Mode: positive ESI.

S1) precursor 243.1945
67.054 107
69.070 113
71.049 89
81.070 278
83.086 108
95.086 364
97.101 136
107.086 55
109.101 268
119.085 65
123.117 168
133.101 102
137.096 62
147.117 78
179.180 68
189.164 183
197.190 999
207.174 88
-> Likely formula C14H26O3 ([M+H]+, ion C14H27O3+). RT = 333 s.
Assigned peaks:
- m/z 67.054 C5H7+
- m/z 69.070 C5H9+
- m/z 71.049 C4H7O+
- m/z 81.070 C6H9+
- m/z 83.086 C6H11+
- m/z 95.086 C7H11+
- m/z 97.101 C7H13+
- m/z 107.086 C8H11+
- m/z 109.101 C8H13+
- m/z 119.085 C9H11+
- m/z 123.117 C9H15+
- m/z 133.101 C10H13+
- m/z 147.117 C11H15+
- m/z 179.180 C13H23+
- m/z 189.164 C14H21+
- m/z 197.190 C13H25O+
- m/z 207.174 C14H23O+

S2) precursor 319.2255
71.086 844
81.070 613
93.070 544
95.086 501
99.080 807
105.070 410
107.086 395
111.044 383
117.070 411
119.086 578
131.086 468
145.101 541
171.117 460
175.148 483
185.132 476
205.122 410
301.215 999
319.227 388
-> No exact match. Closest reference: FA 20:4;O ([M+H-H2O]+ 303.2319), shifted by +15.9949 (+O). That gives C20H31O3+. Treat the relationship as a lead only. RT = 336 s.
Assigned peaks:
- m/z 81.070 C6H9+
- m/z 93.070 C7H9+
- m/z 95.086 C7H11+
- m/z 105.070 C8H9+
- m/z 107.086 C8H11+
- m/z 117.070 C9H9+
- m/z 119.086 C9H11+
- m/z 131.086 C10H11+
- m/z 145.101 C11H13+
- m/z 171.117 C13H15+
- m/z 175.148 C13H19+
- m/z 205.122 C13H17O2+
- m/z 301.215 C20H29O2+
- m/z 319.227 C20H31O3+ (precursor)

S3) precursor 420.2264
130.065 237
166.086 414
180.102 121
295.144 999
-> Best ion formula, uncertain: C25H30N3O3+. RT = 315 s.
Assigned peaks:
- m/z 130.065 C9H8N+
- m/z 166.086 C9H12NO2+
- m/z 180.102 C10H14NO2+
- m/z 295.144 C18H19N2O2+

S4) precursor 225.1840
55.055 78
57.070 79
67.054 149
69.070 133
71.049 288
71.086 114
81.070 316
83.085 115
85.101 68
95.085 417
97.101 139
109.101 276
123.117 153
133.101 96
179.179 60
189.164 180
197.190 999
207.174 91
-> The ion is C14H25O2+. Class: Fatty Acyls. Possibly formed in the source. RT = 328 s.
Assigned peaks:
- m/z 55.055 C4H7+
- m/z 57.070 C4H9+
- m/z 67.054 C5H7+
- m/z 69.070 C5H9+
- m/z 71.049 C4H7O+
- m/z 71.086 C5H11+
- m/z 81.070 C6H9+
- m/z 83.085 C6H11+
- m/z 85.101 C6H13+
- m/z 95.085 C7H11+
- m/z 97.101 C7H13+
- m/z 109.101 C8H13+
- m/z 123.117 C9H15+
- m/z 179.179 C13H23+
- m/z 189.164 C14H21+
- m/z 197.190 C13H25O+
- m/z 207.174 C14H23O+

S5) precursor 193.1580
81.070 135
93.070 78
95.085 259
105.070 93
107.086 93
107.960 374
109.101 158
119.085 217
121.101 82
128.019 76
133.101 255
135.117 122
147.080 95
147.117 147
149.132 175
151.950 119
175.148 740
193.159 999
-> The ion is C13H21O+. RT = 320 s.
Assigned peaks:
- m/z 81.070 C6H9+
- m/z 93.070 C7H9+
- m/z 95.085 C7H11+
- m/z 105.070 C8H9+
- m/z 107.086 C8H11+
- m/z 109.101 C8H13+
- m/z 119.085 C9H11+
- m/z 121.101 C9H13+
- m/z 133.101 C10H13+
- m/z 135.117 C10H15+
- m/z 147.117 C11H15+
- m/z 149.132 C11H17+
- m/z 175.148 C13H19+
- m/z 193.159 C13H21O+ (precursor)

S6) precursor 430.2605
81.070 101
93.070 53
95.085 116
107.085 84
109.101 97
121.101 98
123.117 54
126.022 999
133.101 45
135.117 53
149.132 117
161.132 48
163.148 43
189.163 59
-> Best ion formula, uncertain: C22H40NO5S+. RT = 326 s.
Assigned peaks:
- m/z 81.070 C6H9+
- m/z 93.070 C7H9+
- m/z 95.085 C7H11+
- m/z 107.085 C8H11+
- m/z 109.101 C8H13+
- m/z 121.101 C9H13+
- m/z 123.117 C9H15+
- m/z 126.022 C2H8NO3S+
- m/z 133.101 C10H13+
- m/z 135.117 C10H15+
- m/z 149.132 C11H17+
- m/z 161.132 C12H17+
- m/z 163.148 C12H19+
- m/z 189.163 C14H21+

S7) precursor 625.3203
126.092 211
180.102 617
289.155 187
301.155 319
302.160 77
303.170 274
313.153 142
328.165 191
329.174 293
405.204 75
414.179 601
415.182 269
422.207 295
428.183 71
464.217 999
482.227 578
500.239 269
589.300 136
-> Likely formula C33H44N4O8 ([M+H]+, ion C33H45N4O8+). Class: Tetrapyrroles and derivatives. RT = 316 s.
Assigned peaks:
- m/z 126.092 C7H12NO+
- m/z 180.102 C10H14NO2+
- m/z 289.155 C16H21N2O3+
- m/z 301.155 C17H21N2O3+
- m/z 303.170 C17H23N2O3+
- m/z 328.165 C18H22N3O3+
- m/z 329.174 C20H25O4+
- m/z 414.179 C22H26N2O6+•
- m/z 422.207 C24H28N3O4+
- m/z 464.217 C26H30N3O5+
- m/z 482.227 C26H32N3O6+
- m/z 500.239 C26H34N3O7+

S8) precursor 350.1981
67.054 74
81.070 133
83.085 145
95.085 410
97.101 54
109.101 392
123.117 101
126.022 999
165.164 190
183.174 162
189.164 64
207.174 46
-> Likely formula C16H31NO5S ([M+H]+, ion C16H32NO5S+). Class: Fatty Acyls. RT = 332 s.
Assigned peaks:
- m/z 67.054 C5H7+
- m/z 81.070 C6H9+
- m/z 83.085 C6H11+
- m/z 95.085 C7H11+
- m/z 97.101 C7H13+
- m/z 109.101 C8H13+
- m/z 123.117 C9H15+
- m/z 126.022 C2H8NO3S+
- m/z 165.164 C12H21+
- m/z 183.174 C12H23O+
- m/z 189.164 C14H21+
- m/z 207.174 C14H23O+

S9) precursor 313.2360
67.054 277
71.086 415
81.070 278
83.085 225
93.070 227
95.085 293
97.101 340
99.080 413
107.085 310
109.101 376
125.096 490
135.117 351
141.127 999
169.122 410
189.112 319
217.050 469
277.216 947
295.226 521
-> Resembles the [M+H-H2O]+ spectrum of FA 18:2;O3 (m/z 311.2217); the precursor differs by +H2. Ion formula C18H33O4+. Treat the relationship as a lead only. RT = 324 s.
Assigned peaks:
- m/z 67.054 C5H7+
- m/z 71.086 C5H11+
- m/z 81.070 C6H9+
- m/z 83.085 C6H11+
- m/z 93.070 C7H9+
- m/z 95.085 C7H11+
- m/z 97.101 C7H13+
- m/z 99.080 C6H11O+
- m/z 107.085 C8H11+
- m/z 109.101 C8H13+
- m/z 125.096 C8H13O+
- m/z 135.117 C10H15+
- m/z 277.216 C18H29O2+
- m/z 295.226 C18H31O3+

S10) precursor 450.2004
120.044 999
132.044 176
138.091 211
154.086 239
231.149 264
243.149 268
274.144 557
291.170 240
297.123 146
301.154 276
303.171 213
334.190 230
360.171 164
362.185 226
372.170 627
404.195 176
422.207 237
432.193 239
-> The ion is C25H28N3O5+. RT = 311 s.
Assigned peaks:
- m/z 120.044 C7H6NO+
- m/z 132.044 C8H6NO+
- m/z 138.091 C8H12NO+
- m/z 154.086 C8H12NO2+
- m/z 231.149 C14H19N2O+
- m/z 243.149 C15H19N2O+
- m/z 274.144 C16H20NO3+
- m/z 291.170 C16H23N2O3+
- m/z 297.123 C17H17N2O3+
- m/z 301.154 C17H21N2O3+
- m/z 303.171 C17H23N2O3+
- m/z 334.190 C21H24N3O+
- m/z 360.171 C22H22N3O2+
- m/z 372.170 C23H22N3O2+
- m/z 422.207 C24H28N3O4+
- m/z 432.193 C25H26N3O4+

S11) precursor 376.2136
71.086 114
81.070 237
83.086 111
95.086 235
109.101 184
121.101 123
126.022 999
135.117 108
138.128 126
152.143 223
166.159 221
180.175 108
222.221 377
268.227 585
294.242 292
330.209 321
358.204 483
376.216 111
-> The ion is C18H34NO5S+. RT = 312 s.
Assigned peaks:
- m/z 71.086 C5H11+
- m/z 81.070 C6H9+
- m/z 83.086 C6H11+
- m/z 95.086 C7H11+
- m/z 109.101 C8H13+
- m/z 121.101 C9H13+
- m/z 126.022 C2H8NO3S+
- m/z 135.117 C10H15+
- m/z 138.128 C9H16N+
- m/z 152.143 C10H18N+
- m/z 166.159 C11H20N+
- m/z 180.175 C12H22N+
- m/z 222.221 C15H28N+
- m/z 268.227 C16H30NO2+
- m/z 294.242 C18H32NO2+
- m/z 330.209 C17H32NO3S+
- m/z 358.204 C18H32NO4S+
- m/z 376.216 C18H34NO5S+ (precursor)

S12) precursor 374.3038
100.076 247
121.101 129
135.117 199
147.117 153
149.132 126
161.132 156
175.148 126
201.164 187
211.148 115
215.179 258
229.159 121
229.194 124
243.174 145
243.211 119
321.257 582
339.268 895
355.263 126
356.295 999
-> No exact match. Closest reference: glycodeoxycholic acid, CC(CCC(=O)NCC(=O)O)C1CCC2C3CCC4CC(O)CCC4(C)C3CC(O)C12C ([M+H-H2O]+ 432.3108), shifted by -58.0055 (-C2H2O2). That gives C24H40NO2+. The formula is firmer than the structure. RT = 323 s.
Assigned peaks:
- m/z 100.076 C5H10NO+
- m/z 121.101 C9H13+
- m/z 135.117 C10H15+
- m/z 147.117 C11H15+
- m/z 149.132 C11H17+
- m/z 161.132 C12H17+
- m/z 175.148 C13H19+
- m/z 201.164 C15H21+
- m/z 215.179 C16H23+
- m/z 229.159 C16H21O+
- m/z 229.194 C17H25+
- m/z 243.174 C17H23O+
- m/z 243.211 C18H27+
- m/z 321.257 C24H33+
- m/z 339.268 C24H35O+
- m/z 356.295 C24H38NO+

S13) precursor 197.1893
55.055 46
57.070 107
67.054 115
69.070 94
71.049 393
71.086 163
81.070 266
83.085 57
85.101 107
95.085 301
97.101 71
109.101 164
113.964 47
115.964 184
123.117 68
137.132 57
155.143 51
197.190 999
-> The ion is C13H25O+. Possibly formed in the source. RT = 333 s.
Assigned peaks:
- m/z 55.055 C4H7+
- m/z 57.070 C4H9+
- m/z 67.054 C5H7+
- m/z 69.070 C5H9+
- m/z 71.049 C4H7O+
- m/z 71.086 C5H11+
- m/z 81.070 C6H9+
- m/z 83.085 C6H11+
- m/z 85.101 C6H13+
- m/z 95.085 C7H11+
- m/z 97.101 C7H13+
- m/z 109.101 C8H13+
- m/z 123.117 C9H15+
- m/z 137.132 C10H17+
- m/z 155.143 C10H19O+
- m/z 197.190 C13H25O+ (precursor)

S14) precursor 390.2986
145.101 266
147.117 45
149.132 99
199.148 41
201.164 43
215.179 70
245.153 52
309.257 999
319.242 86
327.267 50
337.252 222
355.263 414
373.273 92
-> The ion is C24H40NO3+. Class: Steroids and steroid derivatives. RT = 331 s.
Structure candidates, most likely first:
- CC(CCC(=O)O)C1CCC2C3=CCC4CCCCC4(C)C3CC(=O)C21C as [M+NH4]+ (in silico) (7%)
- CC(CCC(=O)O)C1CCC2C3CCC4CC(N)CCC4(C)C3CC(=O)C12C as [M+H]+ (in silico) (3%)
- not listed (90%)
Assigned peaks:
- m/z 145.101 C11H13+
- m/z 147.117 C11H15+
- m/z 149.132 C11H17+
- m/z 199.148 C15H19+
- m/z 201.164 C15H21+
- m/z 215.179 C16H23+
- m/z 245.153 C16H21O2+
- m/z 309.257 C23H33+
- m/z 319.242 C24H31+
- m/z 327.267 C23H35O+
- m/z 337.252 C24H33O+
- m/z 355.263 C24H35O2+
- m/z 373.273 C24H37O3+

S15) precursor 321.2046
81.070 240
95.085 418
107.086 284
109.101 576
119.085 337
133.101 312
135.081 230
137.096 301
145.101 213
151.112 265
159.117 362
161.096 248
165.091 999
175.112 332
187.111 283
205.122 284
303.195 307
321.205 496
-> The ion is C19H29O4+. RT = 313 s.
Structure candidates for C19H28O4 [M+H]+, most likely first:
- CC1(CO)C(O)CCC2(C)C(CCc3ccoc3)C(=O)CCC12 (6%)
- CC1(C(=O)CO)CCC2(C)C(CCC3(C)C(=O)C(O)=CCC32)C1 (4%)
- not listed (90%)
Assigned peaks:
- m/z 81.070 C6H9+
- m/z 95.085 C7H11+
- m/z 107.086 C8H11+
- m/z 109.101 C8H13+
- m/z 119.085 C9H11+
- m/z 133.101 C10H13+
- m/z 135.081 C9H11O+
- m/z 137.096 C9H13O+
- m/z 145.101 C11H13+
- m/z 151.112 C10H15O+
- m/z 159.117 C12H15+
- m/z 161.096 C11H13O+
- m/z 165.091 C10H13O2+
- m/z 175.112 C12H15O+
- m/z 187.111 C13H15O+
- m/z 205.122 C13H17O2+
- m/z 303.195 C19H27O3+
- m/z 321.205 C19H29O4+ (precursor)

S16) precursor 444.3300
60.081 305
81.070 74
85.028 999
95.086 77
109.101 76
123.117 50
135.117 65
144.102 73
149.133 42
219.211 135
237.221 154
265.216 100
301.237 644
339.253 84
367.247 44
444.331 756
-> acylcarnitine; CAR 17:1;O2; C24H45NO6; [M+H]+. The places of the oxygens and of any double bond are not determined. RT = 326 s.
Assigned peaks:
- m/z 60.081 C3H10N+
- m/z 81.070 C6H9+
- m/z 85.028 C4H5O2+
- m/z 95.086 C7H11+
- m/z 109.101 C8H13+
- m/z 123.117 C9H15+
- m/z 135.117 C10H15+
- m/z 144.102 C7H14NO2+
- m/z 149.133 C11H17+
- m/z 219.211 C16H27+
- m/z 237.221 C16H29O+
- m/z 265.216 C17H29O2+
- m/z 301.237 C17H33O4+
- m/z 339.253 C20H35O4+
- m/z 367.247 C21H35O5+
- m/z 444.331 C24H46NO6+ (precursor)

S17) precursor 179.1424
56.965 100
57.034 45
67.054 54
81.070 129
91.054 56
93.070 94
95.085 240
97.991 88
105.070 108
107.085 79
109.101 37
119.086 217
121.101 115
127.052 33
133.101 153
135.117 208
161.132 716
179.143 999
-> The ion is C12H19O+. RT = 334 s.
Assigned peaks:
- m/z 57.034 C3H5O+
- m/z 67.054 C5H7+
- m/z 81.070 C6H9+
- m/z 91.054 C7H7+
- m/z 93.070 C7H9+
- m/z 95.085 C7H11+
- m/z 105.070 C8H9+
- m/z 107.085 C8H11+
- m/z 109.101 C8H13+
- m/z 119.086 C9H11+
- m/z 121.101 C9H13+
- m/z 133.101 C10H13+
- m/z 135.117 C10H15+
- m/z 161.132 C12H17+
- m/z 179.143 C12H19O+ (precursor)

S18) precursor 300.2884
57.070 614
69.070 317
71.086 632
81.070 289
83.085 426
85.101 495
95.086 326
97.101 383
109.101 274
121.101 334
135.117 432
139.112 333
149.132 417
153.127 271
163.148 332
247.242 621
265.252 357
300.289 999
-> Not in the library, but it fragments like FA 18:1 amide offset by +18.0106 = +H2O. Ion formula C18H38NO2+. Most simply water added: a hydrated form, or a less dehydrated ion of the same compound, position undetermined. The scaffold is a hypothesis. RT = 320 s.
Assigned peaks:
- m/z 57.070 C4H9+
- m/z 69.070 C5H9+
- m/z 71.086 C5H11+
- m/z 81.070 C6H9+
- m/z 83.085 C6H11+
- m/z 85.101 C6H13+
- m/z 95.086 C7H11+
- m/z 97.101 C7H13+
- m/z 109.101 C8H13+
- m/z 121.101 C9H13+
- m/z 135.117 C10H15+
- m/z 139.112 C9H15O+
- m/z 149.132 C11H17+
- m/z 153.127 C10H17O+
- m/z 163.148 C12H19+
- m/z 247.242 C18H31+
- m/z 265.252 C18H33O+
- m/z 300.289 C18H38NO2+ (precursor)

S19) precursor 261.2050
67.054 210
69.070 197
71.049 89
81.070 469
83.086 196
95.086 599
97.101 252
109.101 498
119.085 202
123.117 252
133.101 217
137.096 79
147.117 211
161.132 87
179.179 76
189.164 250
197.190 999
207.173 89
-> Likely formula C14H28O4 ([M+H]+, ion C14H29O4+). RT = 333 s.
Structure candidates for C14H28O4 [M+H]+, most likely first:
- 2,14-dihydroxytetradecanoic acid, O=C(O)C(O)CCCCCCCCCCCCO (43%)
- not listed (57%)
Assigned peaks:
- m/z 67.054 C5H7+
- m/z 69.070 C5H9+
- m/z 71.049 C4H7O+
- m/z 81.070 C6H9+
- m/z 83.086 C6H11+
- m/z 95.086 C7H11+
- m/z 97.101 C7H13+
- m/z 109.101 C8H13+
- m/z 119.085 C9H11+
- m/z 123.117 C9H15+
- m/z 133.101 C10H13+
- m/z 137.096 C9H13O+
- m/z 147.117 C11H15+
- m/z 161.132 C12H17+
- m/z 179.179 C13H23+
- m/z 189.164 C14H21+
- m/z 197.190 C13H25O+
- m/z 207.173 C14H23O+

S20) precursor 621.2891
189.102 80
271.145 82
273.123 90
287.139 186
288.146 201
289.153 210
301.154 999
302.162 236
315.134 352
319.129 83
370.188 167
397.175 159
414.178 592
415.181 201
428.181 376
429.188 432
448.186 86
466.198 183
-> Likely formula C33H40N4O8 ([M+H]+, ion C33H41N4O8+). Class: Tetrapyrroles and derivatives. RT = 327 s.
Assigned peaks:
- m/z 189.102 C11H13N2O+
- m/z 271.145 C16H19N2O2+
- m/z 273.123 C15H17N2O3+
- m/z 287.139 C16H19N2O3+
- m/z 288.146 C16H20N2O3+•
- m/z 301.154 C17H21N2O3+
- m/z 302.162 C17H22N2O3+•
- m/z 315.134 C17H19N2O4+
- m/z 319.129 C16H19N2O5+
- m/z 370.188 C21H26N2O4+•
- m/z 397.175 C22H25N2O5+
- m/z 414.178 C22H26N2O6+•
- m/z 428.181 C22H26N3O6+
- m/z 429.188 C22H27N3O6+•
- m/z 448.186 C25H26N3O5+
- m/z 466.198 C25H28N3O6+

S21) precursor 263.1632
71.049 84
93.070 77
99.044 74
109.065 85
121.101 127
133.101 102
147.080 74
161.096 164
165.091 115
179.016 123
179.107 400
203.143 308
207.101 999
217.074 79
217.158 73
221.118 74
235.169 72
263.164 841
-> The ion is C16H23O3+. RT = 330 s.
Assigned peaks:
- m/z 71.049 C4H7O+
- m/z 93.070 C7H9+
- m/z 99.044 C5H7O2+
- m/z 109.065 C7H9O+
- m/z 121.101 C9H13+
- m/z 133.101 C10H13+
- m/z 147.080 C10H11O+
- m/z 161.096 C11H13O+
- m/z 165.091 C10H13O2+
- m/z 179.107 C11H15O2+
- m/z 203.143 C14H19O+
- m/z 207.101 C12H15O3+
- m/z 217.158 C15H21O+
- m/z 221.118 C13H17O3+
- m/z 235.169 C15H23O2+
- m/z 263.164 C16H23O3+ (precursor)

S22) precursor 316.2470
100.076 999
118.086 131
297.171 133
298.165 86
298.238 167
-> The ion is C17H34NO4+. Class: Fatty Acyls. RT = 317 s.
Assigned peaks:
- m/z 100.076 C5H10NO+
- m/z 118.086 C5H12NO2+
- m/z 298.238 C17H32NO3+

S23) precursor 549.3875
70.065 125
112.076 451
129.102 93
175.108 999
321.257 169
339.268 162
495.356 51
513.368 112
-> Likely formula C31H52N2O6 ([M+H]+, ion C31H53N2O6+). Class: Steroids and steroid derivatives. RT = 331 s.
Structure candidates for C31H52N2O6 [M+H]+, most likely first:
- CC(=O)NC(CCCNC(=O)CCC(C)C1CCC2C3CCC4CC(O)CCC4(C)C3CC(O)C12C)C(=O)O (17%)
- CC(=O)NC(CCCNC(=O)CCC(C)C1CCC2C3C(O)CC4CC(O)CCC4(C)C3CCC12C)C(=O)O (14%)
- CC(=O)NCCCC(NC(=O)CCC(C)C1CCC2C3CCC4CC(O)CCC4(C)C3CC(O)C12C)C(=O)O (in silico) (11%)
- CC(=O)NC(CCCNC(=O)CCC(C)C1CCC2C3CC(O)C4CC(O)CCC4(C)C3CCC12C)C(=O)O (9%)
- not listed (49%)
Assigned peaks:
- m/z 70.065 C4H8N+
- m/z 112.076 C6H10NO+
- m/z 129.102 C6H13N2O+
- m/z 175.108 C7H15N2O3+
- m/z 339.268 C24H35O+
- m/z 513.368 C31H49N2O4+

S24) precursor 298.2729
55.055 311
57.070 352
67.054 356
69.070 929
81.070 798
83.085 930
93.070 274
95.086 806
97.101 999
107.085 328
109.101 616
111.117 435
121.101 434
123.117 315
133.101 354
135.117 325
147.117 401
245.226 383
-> The ion is C18H36NO2+. RT = 313 s.
Assigned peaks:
- m/z 55.055 C4H7+
- m/z 57.070 C4H9+
- m/z 67.054 C5H7+
- m/z 69.070 C5H9+
- m/z 81.070 C6H9+
- m/z 83.085 C6H11+
- m/z 93.070 C7H9+
- m/z 95.086 C7H11+
- m/z 97.101 C7H13+
- m/z 107.085 C8H11+
- m/z 109.101 C8H13+
- m/z 111.117 C8H15+
- m/z 121.101 C9H13+
- m/z 123.117 C9H15+
- m/z 133.101 C10H13+
- m/z 135.117 C10H15+
- m/z 147.117 C11H15+
- m/z 245.226 C18H29+

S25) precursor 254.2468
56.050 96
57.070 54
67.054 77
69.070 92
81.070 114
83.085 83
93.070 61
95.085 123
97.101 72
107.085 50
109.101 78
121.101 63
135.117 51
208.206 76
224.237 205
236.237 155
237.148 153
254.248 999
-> The ion is C16H32NO+. RT = 334 s.
Assigned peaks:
- m/z 56.050 C3H6N+
- m/z 57.070 C4H9+
- m/z 67.054 C5H7+
- m/z 69.070 C5H9+
- m/z 81.070 C6H9+
- m/z 83.085 C6H11+
- m/z 93.070 C7H9+
- m/z 95.085 C7H11+
- m/z 97.101 C7H13+
- m/z 107.085 C8H11+
- m/z 109.101 C8H13+
- m/z 121.101 C9H13+
- m/z 135.117 C10H15+
- m/z 208.206 C14H26N+
- m/z 224.237 C15H30N+
- m/z 236.237 C16H30N+
- m/z 254.248 C16H32NO+ (precursor)

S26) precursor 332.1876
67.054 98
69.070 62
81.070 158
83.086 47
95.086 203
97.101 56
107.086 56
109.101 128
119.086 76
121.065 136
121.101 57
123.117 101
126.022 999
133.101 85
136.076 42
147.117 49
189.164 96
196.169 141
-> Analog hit: FA 18:2 amide of taurine | [M+H]+ | delta -56.0626 | -C4H8. So [M+H]+ of C16H29NO4S. Reads as C4H8 fewer (shorter chain). The formula is firmer than the structure. RT = 312 s.
Assigned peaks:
- m/z 67.054 C5H7+
- m/z 69.070 C5H9+
- m/z 81.070 C6H9+
- m/z 83.086 C6H11+
- m/z 95.086 C7H11+
- m/z 97.101 C7H13+
- m/z 107.086 C8H11+
- m/z 109.101 C8H13+
- m/z 119.086 C9H11+
- m/z 121.101 C9H13+
- m/z 123.117 C9H15+
- m/z 126.022 C2H8NO3S+
- m/z 133.101 C10H13+
- m/z 147.117 C11H15+
- m/z 189.164 C14H21+

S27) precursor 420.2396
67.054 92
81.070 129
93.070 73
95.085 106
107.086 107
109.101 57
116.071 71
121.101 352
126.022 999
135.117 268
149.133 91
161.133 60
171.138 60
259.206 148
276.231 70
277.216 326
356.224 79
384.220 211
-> Likely formula C20H37NO6S ([M+H]+, ion C20H38NO6S+). RT = 336 s.
Assigned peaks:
- m/z 67.054 C5H7+
- m/z 81.070 C6H9+
- m/z 93.070 C7H9+
- m/z 95.085 C7H11+
- m/z 107.086 C8H11+
- m/z 109.101 C8H13+
- m/z 116.071 C5H10NO2+
- m/z 121.101 C9H13+
- m/z 126.022 C2H8NO3S+
- m/z 135.117 C10H15+
- m/z 149.133 C11H17+
- m/z 161.133 C12H17+
- m/z 171.138 C10H19O2+
- m/z 259.206 C18H27O+
- m/z 276.231 C18H30NO+
- m/z 277.216 C18H29O2+
- m/z 356.224 C19H34NO3S+
- m/z 384.220 C20H34NO4S+

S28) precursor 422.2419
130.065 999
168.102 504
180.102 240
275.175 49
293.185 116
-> Likely formula C25H31N3O3 ([M+H]+, ion C25H32N3O3+). RT = 322 s.
Assigned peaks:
- m/z 130.065 C9H8N+
- m/z 168.102 C9H14NO2+
- m/z 180.102 C10H14NO2+
- m/z 275.175 C16H23N2O2+
- m/z 293.185 C16H25N2O3+

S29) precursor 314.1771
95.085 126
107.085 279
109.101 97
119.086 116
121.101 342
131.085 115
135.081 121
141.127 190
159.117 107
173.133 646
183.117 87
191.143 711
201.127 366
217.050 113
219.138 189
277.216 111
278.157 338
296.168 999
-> Likely formula C16H27NO3S ([M+H]+, ion C16H28NO3S+). RT = 322 s.
Assigned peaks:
- m/z 95.085 C7H11+
- m/z 107.085 C8H11+
- m/z 109.101 C8H13+
- m/z 119.086 C9H11+
- m/z 121.101 C9H13+
- m/z 131.085 C10H11+
- m/z 135.081 C9H11O+
- m/z 141.127 C9H17O+
- m/z 159.117 C12H15+
- m/z 173.133 C13H17+
- m/z 183.117 C14H15+
- m/z 191.143 C13H19O+
- m/z 201.127 C14H17O+
- m/z 219.138 C14H19O2+
- m/z 278.157 C16H24NOS+
- m/z 296.168 C16H26NO2S+

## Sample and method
Organism or sample type: Panthera tigris
MS platform: Q Exactive
Study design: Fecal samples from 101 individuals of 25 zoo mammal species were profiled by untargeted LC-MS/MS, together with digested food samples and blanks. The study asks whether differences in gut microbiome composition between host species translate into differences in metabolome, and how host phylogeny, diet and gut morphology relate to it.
Material: feces
Extract: 50% methanol
Method: LC-MS/MS, Q Exactive, DDA
Project: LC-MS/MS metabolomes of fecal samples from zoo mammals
